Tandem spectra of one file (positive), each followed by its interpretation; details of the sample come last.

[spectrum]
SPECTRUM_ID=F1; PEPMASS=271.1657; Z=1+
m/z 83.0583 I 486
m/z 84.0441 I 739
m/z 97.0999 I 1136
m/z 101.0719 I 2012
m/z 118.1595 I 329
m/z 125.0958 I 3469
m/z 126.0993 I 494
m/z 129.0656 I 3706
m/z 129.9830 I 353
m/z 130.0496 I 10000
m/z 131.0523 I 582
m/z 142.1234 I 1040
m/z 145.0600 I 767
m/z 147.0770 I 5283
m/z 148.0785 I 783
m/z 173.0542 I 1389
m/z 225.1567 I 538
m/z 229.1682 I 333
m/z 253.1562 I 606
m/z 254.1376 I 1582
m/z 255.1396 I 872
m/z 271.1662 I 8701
Composition C13H23N2O4+; not identified further. Likely class: Carboxylic acids and derivatives. Confidence 1.00. It comes off at 3.2 min.
Peaks: 271.1662 C13H23N2O4+ (precursor) | 254.1376 C13H20NO4+ loss of NH3 | 253.1562 C13H21N2O3+ loss of H2O | 173.0542 C6H9N2O4+ loss of C7H14 | 147.0770 C5H11N2O3+ | 145.0600 C5H9N2O3+ | 142.1234 C8H16NO+ | 130.0496 C5H8NO3+ | 129.0656 C5H9N2O2+ | 125.0958 C8H13O+ | 101.0719 C4H9N2O+ | 97.0999 C7H13+ | 84.0441 C4H6NO+

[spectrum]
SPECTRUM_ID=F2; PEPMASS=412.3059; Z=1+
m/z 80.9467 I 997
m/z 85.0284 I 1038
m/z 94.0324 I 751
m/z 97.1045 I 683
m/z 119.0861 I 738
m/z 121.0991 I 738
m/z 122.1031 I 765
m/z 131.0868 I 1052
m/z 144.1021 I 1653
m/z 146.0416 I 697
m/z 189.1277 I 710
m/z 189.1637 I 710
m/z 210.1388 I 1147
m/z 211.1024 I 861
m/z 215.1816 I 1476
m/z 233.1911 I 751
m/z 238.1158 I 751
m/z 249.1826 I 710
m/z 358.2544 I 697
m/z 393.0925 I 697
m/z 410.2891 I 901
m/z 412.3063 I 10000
Lipid: CAR 16:2;O (C23H41NO5, [M+H]+). Only the carbons, unsaturation and extra oxygens of the chain are known. It comes off at 4.6 min.
Peaks: 412.3063 C23H42NO5+ (precursor) | 249.1826 C16H25O2+ | 233.1911 C16H25O+ | 189.1637 C14H21+ | 189.1277 C13H17O+ | 144.1021 C7H14NO2+ | 131.0868 C10H11+ | 119.0861 C9H11+ | 85.0284 C4H5O2+

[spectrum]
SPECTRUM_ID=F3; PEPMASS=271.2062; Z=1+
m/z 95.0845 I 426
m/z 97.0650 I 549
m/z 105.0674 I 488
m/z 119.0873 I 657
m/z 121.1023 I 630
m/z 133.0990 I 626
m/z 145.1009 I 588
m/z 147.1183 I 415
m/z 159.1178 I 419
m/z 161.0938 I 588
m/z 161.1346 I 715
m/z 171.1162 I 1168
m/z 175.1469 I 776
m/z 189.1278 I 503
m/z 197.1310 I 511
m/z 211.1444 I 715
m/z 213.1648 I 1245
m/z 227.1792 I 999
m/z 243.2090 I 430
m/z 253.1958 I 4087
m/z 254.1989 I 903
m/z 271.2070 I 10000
Composition C19H27O+; not identified further. Confidence 0.96. It comes off at 4.2 min.
Peaks: 271.2070 C19H27O+ (precursor) | 253.1958 C19H25+ loss of H2O | 243.2090 C18H27+ loss of CO | 227.1792 C17H23+ loss of C2H4O | 213.1648 C16H21+ loss of C3H6O | 197.1310 C15H17+ loss of C4H10O | 189.1278 C13H17O+ loss of C6H10 | 175.1469 C13H19+ loss of C6H8O | 171.1162 C13H15+ | 159.1178 C12H15+ | 145.1009 C11H13+ | 121.1023 C9H13+ | 97.0650 C6H9O+ | 95.0845 C7H11+

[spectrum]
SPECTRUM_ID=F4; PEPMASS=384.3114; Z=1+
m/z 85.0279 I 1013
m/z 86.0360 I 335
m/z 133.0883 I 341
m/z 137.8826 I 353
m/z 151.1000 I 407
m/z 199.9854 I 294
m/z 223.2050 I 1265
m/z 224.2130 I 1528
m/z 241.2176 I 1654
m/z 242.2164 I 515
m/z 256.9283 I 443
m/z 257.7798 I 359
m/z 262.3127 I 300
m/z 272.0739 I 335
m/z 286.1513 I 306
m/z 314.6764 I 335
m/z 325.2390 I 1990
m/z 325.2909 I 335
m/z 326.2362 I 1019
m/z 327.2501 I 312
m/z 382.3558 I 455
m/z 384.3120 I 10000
Composition C22H42NO4+; not identified further. Likely class: Fatty Acyls. Confidence 0.91. It comes off at 5.8 min.
Peaks: 384.3120 C22H42NO4+ (precursor) | 327.2501 C19H35O4+ loss of C3H7N | 325.2390 C19H33O4+ loss of C3H9N | 241.2176 C15H29O2+ | 223.2050 C15H27O+ | 85.0279 C4H5O2+

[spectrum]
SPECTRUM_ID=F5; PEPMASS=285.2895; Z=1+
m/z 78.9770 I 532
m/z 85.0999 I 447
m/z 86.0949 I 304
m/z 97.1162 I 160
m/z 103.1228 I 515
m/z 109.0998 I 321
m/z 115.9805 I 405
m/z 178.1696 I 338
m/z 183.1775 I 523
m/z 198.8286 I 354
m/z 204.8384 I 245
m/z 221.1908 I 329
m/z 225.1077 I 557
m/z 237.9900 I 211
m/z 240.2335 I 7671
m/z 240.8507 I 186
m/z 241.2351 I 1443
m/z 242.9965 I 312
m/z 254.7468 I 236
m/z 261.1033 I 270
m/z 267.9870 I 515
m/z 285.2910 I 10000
Likely formula C17H36N2O ([M+H]+, ion C17H37N2O+). Confidence 0.94. It comes off at 4.8 min.
Peaks: 285.2910 C17H37N2O+ (precursor) | 240.2335 C15H30NO+ loss of C2H7N | 109.0998 C8H13+ | 103.1228 C5H15N2+ | 85.0999 C6H13+
Chance of each structure for C17H36N2O [M+H]+: N-[3-(ethylamino)propyl]dodecanamide, CCCCCCCCCCCC(=O)NCCCNCC, p=0.17 | N-[3-(Dimethylamino)propyl]dodecanamide, CCCCCCCCCCCC(=O)NCCCN(C)C, p=0.11 | N-[2-(dimethylamino)ethyl]tridecanamide, CCCCCCCCCCCCC(=O)NCCN(C)C, p=0.05 | N-[2-(ethylamino)ethyl]tridecanamide, CCCCCCCCCCCCC(=O)NCCNCC, p=0.04 | none of these, p=0.63

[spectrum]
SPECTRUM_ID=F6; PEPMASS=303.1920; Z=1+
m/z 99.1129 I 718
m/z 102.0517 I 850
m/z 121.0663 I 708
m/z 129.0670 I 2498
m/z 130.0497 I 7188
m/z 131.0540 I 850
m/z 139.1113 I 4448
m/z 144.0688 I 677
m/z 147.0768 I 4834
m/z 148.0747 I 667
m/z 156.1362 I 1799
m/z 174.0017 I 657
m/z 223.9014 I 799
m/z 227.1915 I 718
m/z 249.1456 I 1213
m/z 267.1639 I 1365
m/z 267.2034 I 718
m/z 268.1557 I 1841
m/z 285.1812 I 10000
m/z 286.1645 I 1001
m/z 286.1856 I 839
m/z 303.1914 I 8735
Likely formula C14H26N2O5 ([M+H]+, ion C14H27N2O5+). Likely class: Carboxylic acids and derivatives. Confidence 0.96. It comes off at 3.3 min.
Peaks: 303.1914 C14H27N2O5+ (precursor) | 286.1645 C14H24NO5+ loss of NH3 | 285.1812 C14H25N2O4+ loss of H2O | 268.1557 C14H22NO4+ loss of H2O + NH3 | 249.1456 C10H21N2O5+ loss of C4H6 | 148.0747 C9H10NO+ | 147.0768 C5H11N2O3+ | 139.1113 C9H15O+ | 130.0497 C5H8NO3+ | 129.0670 C5H9N2O2+

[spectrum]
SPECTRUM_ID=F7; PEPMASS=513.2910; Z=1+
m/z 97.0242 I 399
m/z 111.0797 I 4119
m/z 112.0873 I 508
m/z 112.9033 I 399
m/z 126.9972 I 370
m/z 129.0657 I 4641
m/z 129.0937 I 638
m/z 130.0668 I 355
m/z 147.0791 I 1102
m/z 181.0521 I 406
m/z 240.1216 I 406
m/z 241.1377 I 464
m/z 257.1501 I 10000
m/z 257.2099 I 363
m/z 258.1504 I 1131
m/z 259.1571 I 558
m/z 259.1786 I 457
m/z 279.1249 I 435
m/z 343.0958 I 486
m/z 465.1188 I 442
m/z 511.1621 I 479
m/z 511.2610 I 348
Composition C24H41N4O8+; not identified further. Confidence 0.94. It comes off at 2.9 min.
Peaks: 258.1504 C16H20NO2+ | 257.1501 C12H21N2O4+ | 241.1377 C8H21N2O6+ | 240.1216 C12H18NO4+ | 129.0657 C5H9N2O2+ | 112.0873 C5H10N3+ | 111.0797 C7H11O+

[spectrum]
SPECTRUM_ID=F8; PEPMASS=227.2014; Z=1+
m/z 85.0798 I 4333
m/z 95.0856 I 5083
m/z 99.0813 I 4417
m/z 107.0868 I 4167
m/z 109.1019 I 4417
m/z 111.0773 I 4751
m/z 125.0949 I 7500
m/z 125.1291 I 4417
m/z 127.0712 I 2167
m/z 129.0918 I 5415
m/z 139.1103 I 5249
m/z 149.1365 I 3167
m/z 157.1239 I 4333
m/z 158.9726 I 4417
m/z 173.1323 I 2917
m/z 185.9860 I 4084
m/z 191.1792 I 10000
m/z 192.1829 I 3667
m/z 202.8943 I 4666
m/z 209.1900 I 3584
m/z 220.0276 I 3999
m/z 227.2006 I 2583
Composition C14H27O2+; not identified further. Likely class: Lactones. Confidence 0.97. It comes off at 6.8 min.
Peaks: 227.2006 C14H27O2+ (precursor) | 209.1900 C14H25O+ loss of H2O | 191.1792 C14H23+ loss of 2 H2O | 139.1103 C9H15O+ loss of C5H12O | 129.0918 C7H13O2+ loss of C7H14 | 125.0949 C8H13O+ | 109.1019 C8H13+ | 107.0868 C8H11+ | 99.0813 C6H11O+ | 95.0856 C7H11+

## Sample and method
Species: Homo sapiens
Acquired on: maXis
Time: week 0.5
Method: C18 positive ESI, maXis Q-TOF
Material: skin swab, Armpit
Treatment: personal products before study
Clinical group: healthy
Title: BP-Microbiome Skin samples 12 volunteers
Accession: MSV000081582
